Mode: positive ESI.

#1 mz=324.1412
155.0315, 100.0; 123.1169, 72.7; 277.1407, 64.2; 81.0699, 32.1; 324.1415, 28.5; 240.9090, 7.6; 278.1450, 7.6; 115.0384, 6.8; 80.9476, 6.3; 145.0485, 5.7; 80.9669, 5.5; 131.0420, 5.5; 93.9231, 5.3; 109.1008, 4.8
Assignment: Ion C14H23NNaO6+, likely [M+Na]+ of C14H23NO6; structure open. Likely class: Fatty Acyls. Estimated probability 0.95. Retention time: 5.5 min.

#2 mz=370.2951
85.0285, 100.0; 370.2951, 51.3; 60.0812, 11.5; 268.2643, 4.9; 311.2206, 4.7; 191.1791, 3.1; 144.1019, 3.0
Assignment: acylcarnitine; CAR 14:1; C21H39NO4; [M+H]+. The chain is known only by its carbons and double bonds. Retention time: 5.6 min.

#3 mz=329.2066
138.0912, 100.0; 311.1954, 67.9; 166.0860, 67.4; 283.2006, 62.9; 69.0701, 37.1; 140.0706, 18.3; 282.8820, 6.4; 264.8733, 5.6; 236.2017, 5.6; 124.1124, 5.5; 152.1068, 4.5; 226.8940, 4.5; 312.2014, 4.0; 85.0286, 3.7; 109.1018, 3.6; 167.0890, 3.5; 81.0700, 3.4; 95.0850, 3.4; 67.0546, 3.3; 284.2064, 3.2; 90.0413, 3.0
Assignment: Ion C16H29N2O5+, likely [M+H]+ of C16H28N2O5; structure open. Estimated probability 0.84. Retention time: 5.7 min.

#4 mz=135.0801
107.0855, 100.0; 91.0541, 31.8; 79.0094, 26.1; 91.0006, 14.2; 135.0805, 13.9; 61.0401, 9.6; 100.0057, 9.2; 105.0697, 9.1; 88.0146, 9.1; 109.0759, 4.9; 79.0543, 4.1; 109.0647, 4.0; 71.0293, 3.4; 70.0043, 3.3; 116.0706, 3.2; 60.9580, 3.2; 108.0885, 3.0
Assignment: Ion C9H11O+, likely [M+H]+ of C9H10O; structure open. Likely class: Benzene and substituted derivatives. Estimated probability 0.92. Retention time: 5.5 min.
Possible structures for C9H10O [M+H]+ (probability): 2,4-Dimethylbenzaldehyde, Cc1ccc(C=O)c(C)c1, p=0.22; 3,4-Dimethylbenzaldehyde, Cc1ccc(C=O)cc1C, p=0.09; 3,5-Dimethylbenzaldehyde, Cc1cc(C)cc(C=O)c1, p=0.05; 2,3-Dimethylbenzaldehyde, Cc1cccc(C=O)c1C, p=0.04; something else, p=0.60

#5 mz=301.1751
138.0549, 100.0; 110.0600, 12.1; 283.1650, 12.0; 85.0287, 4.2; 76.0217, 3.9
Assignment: Ion formula C14H25N2O5+; adduct and structure open. Estimated probability 0.98. Retention time: 5.3 min.

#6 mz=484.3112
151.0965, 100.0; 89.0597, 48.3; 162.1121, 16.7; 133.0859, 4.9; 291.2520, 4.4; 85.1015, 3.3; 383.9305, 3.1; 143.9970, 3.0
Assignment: Ion C22H46NO10+, likely [M+NH4]+ of C22H42O10; structure open. Likely class: Organooxygen compounds. Estimated probability 0.97. Retention time: 5.3 min.
Possible structures for C22H42O10 [M+NH4]+ (probability): CCCCCCCCCCOCCOCCOCCOC1OC(C(=O)O)C(O)C(O)C1O (in silico), p=0.17; something else, p=0.83

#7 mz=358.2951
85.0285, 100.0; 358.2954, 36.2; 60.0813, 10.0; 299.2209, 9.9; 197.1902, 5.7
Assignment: [M+H]+ of CAR 13:0, C20H39NO4 (rule-based lipid annotation). The spectrum gives chain length, not branching or attachment site. Retention time: 5.5 min.

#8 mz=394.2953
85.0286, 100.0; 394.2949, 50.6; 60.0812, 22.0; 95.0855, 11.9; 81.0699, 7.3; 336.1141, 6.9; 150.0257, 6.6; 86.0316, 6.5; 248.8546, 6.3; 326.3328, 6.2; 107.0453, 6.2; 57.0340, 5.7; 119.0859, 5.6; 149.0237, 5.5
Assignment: Ion formula C23H40NO4+; adduct and structure open. Likely class: Fatty Acyls. Estimated probability 1.00. Retention time: 5.6 min.

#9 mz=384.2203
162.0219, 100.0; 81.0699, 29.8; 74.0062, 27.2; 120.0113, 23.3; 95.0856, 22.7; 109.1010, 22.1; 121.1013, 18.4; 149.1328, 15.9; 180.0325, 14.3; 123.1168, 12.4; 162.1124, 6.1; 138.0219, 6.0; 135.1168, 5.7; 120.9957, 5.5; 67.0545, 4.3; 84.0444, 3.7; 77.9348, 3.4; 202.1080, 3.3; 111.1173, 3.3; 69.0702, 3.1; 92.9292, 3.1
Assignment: Ion C20H34NO4S+, likely [M+H]+ of C20H33NO4S; structure open. Estimated probability 0.96. Retention time: 5.5 min.

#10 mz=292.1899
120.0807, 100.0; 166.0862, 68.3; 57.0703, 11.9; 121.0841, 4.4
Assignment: Putatively Phe-C8:0 (C17H25NO3, [M+H]+): CCCCCCCC(=O)NC(Cc1ccccc1)C(=O)O. Retention time: 5.3 min.

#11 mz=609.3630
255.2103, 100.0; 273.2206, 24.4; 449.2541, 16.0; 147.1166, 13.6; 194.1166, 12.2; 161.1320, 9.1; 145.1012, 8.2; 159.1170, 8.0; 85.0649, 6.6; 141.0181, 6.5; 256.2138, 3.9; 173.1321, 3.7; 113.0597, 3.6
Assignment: Ion C33H53O10+, likely [M+H]+ of C33H52O10; structure open. Likely class: Steroids and steroid derivatives. Estimated probability 0.97. Retention time: 5.5 min.

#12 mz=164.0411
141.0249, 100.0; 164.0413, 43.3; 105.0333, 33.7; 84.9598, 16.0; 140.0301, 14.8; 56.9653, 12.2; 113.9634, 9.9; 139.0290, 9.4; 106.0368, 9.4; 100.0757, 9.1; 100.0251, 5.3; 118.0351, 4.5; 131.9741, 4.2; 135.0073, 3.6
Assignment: Unknown. Retention time: 5.6 min.

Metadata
Sample origin: Homo sapiens
Acquired on: Q Exactive
Method: C18 RP-UHPLC, positive mode, Q Exactive
Material: urine
Dataset: IIN - Seed Urine Data
